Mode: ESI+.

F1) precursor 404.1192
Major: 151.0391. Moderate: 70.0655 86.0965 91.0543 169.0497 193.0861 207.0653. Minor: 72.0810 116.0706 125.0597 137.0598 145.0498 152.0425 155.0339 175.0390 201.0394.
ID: Formula only (level 4): ion C16H22NO11+; adduct uncertain. It comes off at 1.8 min.
Assigned peaks: 91.0543: C7H7+; 151.0391: C8H7O3+; 155.0339: C7H7O4+; 169.0497: C8H9O4+; 193.0861: C11H13O3+; 207.0653: C11H11O4+

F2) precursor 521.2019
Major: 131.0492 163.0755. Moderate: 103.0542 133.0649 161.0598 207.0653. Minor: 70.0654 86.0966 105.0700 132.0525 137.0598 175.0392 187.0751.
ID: The ion is C26H33O11+. (p = 1.00). It comes off at 1.8 min.
Assigned peaks: 103.0542: C8H7+; 131.0492: C9H7O+; 133.0649: C9H9O+; 137.0598: C8H9O2+; 161.0598: C10H9O2+; 163.0755: C10H11O2+; 207.0653: C11H11O4+

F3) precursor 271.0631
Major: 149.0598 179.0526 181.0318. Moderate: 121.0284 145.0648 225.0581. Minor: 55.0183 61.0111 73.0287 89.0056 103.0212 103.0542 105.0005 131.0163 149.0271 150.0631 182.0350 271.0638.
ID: Formula only (level 4): ion C12H15O5S+; adduct uncertain. It comes off at 1.8 min.
Assigned peaks: 89.0056: C3H5OS+; 121.0284: C7H5O2+; 145.0648: C10H9O+; 149.0271: C5H9O3S+; 149.0598: C9H9O2+; 179.0526: C10H11OS+ (loss of C2H4O4); 181.0318: C9H9O2S+ (loss of C3H6O3); 225.0581: C11H13O3S+ (loss of CH2O2); 271.0638: precursor

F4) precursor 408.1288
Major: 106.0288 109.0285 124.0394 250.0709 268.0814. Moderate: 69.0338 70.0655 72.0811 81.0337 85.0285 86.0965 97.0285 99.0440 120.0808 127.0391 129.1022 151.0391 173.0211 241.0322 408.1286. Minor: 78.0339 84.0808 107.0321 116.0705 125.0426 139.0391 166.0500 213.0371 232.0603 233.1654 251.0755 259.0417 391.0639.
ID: C19H22NO9+; most likely C19H21NO9 as [M+H]+. No structure assigned. (p = 0.96). It comes off at 1.8 min.
Assigned peaks: 69.0338: C4H5O+; 70.0655: C4H8N+; 72.0811: C4H10N+; 81.0337: C5H5O+; 84.0808: C5H10N+; 85.0285: C4H5O2+; 86.0965: C5H12N+; 97.0285: C5H5O2+; 99.0440: C5H7O2+; 106.0288: C6H4NO+; 109.0285: C6H5O2+; 120.0808: C8H10N+; 124.0394: C6H6NO2+; 127.0391: C6H7O3+; 151.0391: C8H7O3+; 250.0709: C12H12NO5+; 268.0814: C12H14NO6+; 408.1286: precursor
Candidates for C19H21NO9 [M+H]+, with the chance of each: COc1cc(O)ccc1OC1OC(COC(=O)c2cccnc2)C(O)C(O)C1O (in silico): 0.10; COc1cc(OC2OC(COC(=O)c3cccnc3)C(O)C(O)C2O)ccc1O (in silico): 0.04; other: 0.86

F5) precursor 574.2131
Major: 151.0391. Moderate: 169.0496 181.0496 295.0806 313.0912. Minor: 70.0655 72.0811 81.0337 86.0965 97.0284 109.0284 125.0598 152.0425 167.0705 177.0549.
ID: C25H36NO14+; most likely C25H32O14 as [M+NH4]+. No structure assigned. Class: Tannins. (p = 0.99). It comes off at 1.9 min.
Assigned peaks: 151.0391: C8H7O3+; 169.0496: C8H9O4+; 181.0496: C9H9O4+; 295.0806: C14H15O7+; 313.0912: C14H17O8+

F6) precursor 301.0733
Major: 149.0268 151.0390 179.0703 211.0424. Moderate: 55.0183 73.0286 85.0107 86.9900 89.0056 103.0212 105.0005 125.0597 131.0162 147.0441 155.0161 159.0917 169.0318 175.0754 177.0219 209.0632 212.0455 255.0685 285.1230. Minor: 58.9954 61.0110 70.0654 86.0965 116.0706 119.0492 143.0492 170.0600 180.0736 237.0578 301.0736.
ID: C13H17O6S+; most likely C13H16O6S as [M+H]+. No structure assigned. Class: Organooxygen compounds. (p = 0.99). It comes off at 1.9 min.
Assigned peaks: 55.0183: C3H3O+; 61.0110: C2H5S+; 73.0286: C3H5O2+; 85.0107: C4H5S+; 86.9900: C3H3OS+; 89.0056: C3H5OS+; 103.0212: C4H7OS+; 105.0005: C3H5O2S+; 125.0597: C7H9O2+; 131.0162: C5H7O2S+; 147.0441: C9H7O2+; 149.0268: C5H9O3S+; 151.0390: C8H7O3+; 155.0161: C7H7O2S+; 169.0318: C8H9O2S+; 175.0754: C11H11O2+; 177.0219: C6H9O4S+; 179.0703: C10H11O3+; 209.0632: C11H13O2S+ (loss of C2H4O4); 211.0424: C10H11O3S+ (loss of C3H6O3); 255.0685: C12H15O4S+ (loss of CH2O2); 301.0736: precursor
Candidates for C13H16O6S [M+H]+, with the chance of each: COc1cc(C(=O)CCSCC(O)C(=O)O)ccc1O (in silico): 0.22; other: 0.78

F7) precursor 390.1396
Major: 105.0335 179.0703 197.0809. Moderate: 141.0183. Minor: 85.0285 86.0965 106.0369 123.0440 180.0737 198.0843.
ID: C16H24NO10+; most likely C16H20O10 as [M+NH4]+. No structure assigned. (p = 0.99). It comes off at 1.9 min.
Assigned peaks: 105.0335: C7H5O+; 123.0440: C7H7O2+; 141.0183: C6H5O4+; 179.0703: C10H11O3+; 197.0809: C10H13O4+
Candidates for C16H20O10 [M+NH4]+, with the chance of each: O=C(OCC(O)COC1OC(C(=O)O)C(O)C(O)C1O)c1ccccc1: 0.30; O=C(OCC(CO)OC1OC(C(=O)O)C(O)C(O)C1O)c1ccccc1 (in silico): 0.09; other: 0.61

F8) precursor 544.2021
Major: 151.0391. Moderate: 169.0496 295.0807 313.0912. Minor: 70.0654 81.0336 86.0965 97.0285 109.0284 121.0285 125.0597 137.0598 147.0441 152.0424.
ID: C24H34NO13+; most likely C24H30O13 as [M+NH4]+. No structure assigned. (p = 0.99). It comes off at 1.9 min.
Assigned peaks: 151.0391: C8H7O3+; 169.0496: C8H9O4+; 295.0807: C14H15O7+; 313.0912: C14H17O8+
Candidates for C24H30O13 [M+NH4]+, with the chance of each: COc1cc(C(=O)OCC2OC(Oc3ccc(C(O)C(O)CO)cc3OC)C(O)C(O)C2O)ccc1O (in silico): 0.13; COc1cc(C(=O)OCC2OC(OC(CO)C(O)c3ccc(O)c(OC)c3)C(O)C(O)C2O)ccc1O (in silico): 0.08; COc1cc(C(=O)OCC2OC(OCC(O)C(O)c3ccc(O)c(OC)c3)C(O)C(O)C2O)ccc1O: 0.05; COc1cc(C(=O)OCC2OC(OC34CC5C6(O)CC3(C)OC(O6)C54CO)C(O)C(O)C2O)ccc1O: 0.03; other: 0.71

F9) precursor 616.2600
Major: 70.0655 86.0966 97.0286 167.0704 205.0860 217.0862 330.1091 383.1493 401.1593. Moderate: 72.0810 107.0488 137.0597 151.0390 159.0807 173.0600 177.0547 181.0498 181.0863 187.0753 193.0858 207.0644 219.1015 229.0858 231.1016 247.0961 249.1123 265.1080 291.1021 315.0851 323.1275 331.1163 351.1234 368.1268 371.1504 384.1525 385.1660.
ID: The ion is C28H42NO14+. (p = 1.00). It comes off at 1.9 min.
Assigned peaks: 97.0286: C5H5O2+; 107.0488: C7H7O+; 137.0597: C8H9O2+; 151.0390: C8H7O3+; 159.0807: C11H11O+; 167.0704: C9H11O3+; 173.0600: C11H9O2+; 177.0547: C10H9O3+; 181.0498: C9H9O4+; 181.0863: C10H13O3+; 187.0753: C12H11O2+; 193.0858: C11H13O3+; 205.0860: C12H13O3+; 207.0644: C11H11O4+; 217.0862: C13H13O3+; 219.1015: C13H15O3+; 229.0858: C14H13O3+; 231.1016: C14H15O3+; 247.0961: C14H15O4+; 249.1123: C14H17O4+; 265.1080: C14H17O5+; 291.1021: C19H15O3+; 315.0851: C17H15O6+; 323.1275: C20H19O4+; 330.1091: C18H18O6+•; 331.1163: C18H19O6+

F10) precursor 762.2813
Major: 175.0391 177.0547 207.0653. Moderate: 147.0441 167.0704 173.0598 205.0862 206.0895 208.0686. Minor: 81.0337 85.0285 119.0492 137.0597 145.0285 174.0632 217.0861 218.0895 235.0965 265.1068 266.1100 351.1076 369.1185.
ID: C33H48NO19+; most likely C33H44O19 as [M+NH4]+. No structure assigned. (p = 0.94). It comes off at 2.0 min.
Assigned peaks: 137.0597: C8H9O2+; 147.0441: C9H7O2+; 167.0704: C9H11O3+; 173.0598: C11H9O2+; 175.0391: C10H7O3+; 177.0547: C10H9O3+; 205.0862: C12H13O3+; 207.0653: C11H11O4+; 351.1076: C17H19O8+; 369.1185: C17H21O9+

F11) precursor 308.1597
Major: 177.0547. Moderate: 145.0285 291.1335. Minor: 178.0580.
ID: The ion is C15H22N3O4+. (p = 0.92). It comes off at 2.0 min.
Assigned peaks: 145.0285: C9H5O2+; 177.0547: C10H9O3+; 291.1335: C15H19N2O4+ (loss of NH3)

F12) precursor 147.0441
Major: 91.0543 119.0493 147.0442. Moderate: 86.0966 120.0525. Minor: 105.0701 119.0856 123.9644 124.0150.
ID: The ion is C9H7O2+. May be an in-source fragment. (p = 1.00). It comes off at 2.0 min.
Assigned peaks: 91.0543: C7H7+ (loss of C2O2); 119.0493: C8H7O+ (loss of CO); 147.0442: precursor

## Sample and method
Source given for the study: environmental samples
MS platform: Q Exactive
Preparation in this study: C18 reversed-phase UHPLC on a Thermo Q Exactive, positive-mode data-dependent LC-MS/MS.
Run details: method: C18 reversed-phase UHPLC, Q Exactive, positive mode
Dataset: EMP 500 Metabolomics
Accession: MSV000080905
